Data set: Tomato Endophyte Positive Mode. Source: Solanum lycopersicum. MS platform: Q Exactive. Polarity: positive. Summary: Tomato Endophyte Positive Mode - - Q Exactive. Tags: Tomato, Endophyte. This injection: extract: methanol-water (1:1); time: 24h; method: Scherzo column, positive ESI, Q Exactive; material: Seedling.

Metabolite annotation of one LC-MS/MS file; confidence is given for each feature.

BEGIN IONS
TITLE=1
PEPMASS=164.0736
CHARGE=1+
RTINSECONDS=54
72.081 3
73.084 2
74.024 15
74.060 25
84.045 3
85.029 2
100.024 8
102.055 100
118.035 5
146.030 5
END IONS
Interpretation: Composition C6H14NO2S+; not identified further. Confidence 1.00.
Fragment ions: 102.055: C4H8NO2+ (C2H6S lost); 74.060: C3H8NO+ (C3H6OS lost); 74.024: C2H4NO2+ (C4H10S lost)

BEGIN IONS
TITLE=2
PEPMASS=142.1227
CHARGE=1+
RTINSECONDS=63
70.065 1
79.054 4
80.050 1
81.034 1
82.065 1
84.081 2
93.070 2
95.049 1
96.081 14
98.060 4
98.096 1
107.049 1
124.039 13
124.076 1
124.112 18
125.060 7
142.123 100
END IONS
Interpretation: Likely formula C8H15NO ([M+H]+, ion C8H16NO+). Confidence 0.96.
Fragment ions: 142.123: C8H16NO+ precursor; 124.112: C8H14N+ (H2O lost); 98.060: C5H8NO+ (C3H8 lost); 96.081: C6H10N+ (C2H6O lost); 93.070: C7H9+ (CH7NO lost); 84.081: C5H10N+ (C3H6O lost); 82.065: C5H8N+ (C3H8O lost); 80.050: C5H6N+ (C3H10O lost); 79.054: C6H7+ (C2H9NO lost); 70.065: C4H8N+ (C4H8O lost)
Structure candidates for C8H15NO [M+H]+, most likely first: 21% Tropine, CN1C2CCC1CC(O)C2; 3% 8-methyl-8-azabicyclo[3.2.1]octan-6-ol, CN1C2CCCC1C(O)C2; 76% none of these

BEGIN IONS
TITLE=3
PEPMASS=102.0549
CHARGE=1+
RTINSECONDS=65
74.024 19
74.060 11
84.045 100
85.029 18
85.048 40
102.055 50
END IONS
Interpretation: Composition C4H8NO2+; not identified further. Possibly formed in the source. Confidence 1.00.
Fragment ions: 102.055: C4H8NO2+ precursor; 85.029: C4H5O2+ (NH3 lost); 84.045: C4H6NO+ (H2O lost); 74.060: C3H8NO+ (CO lost); 74.024: C2H4NO2+ (C2H4 lost)
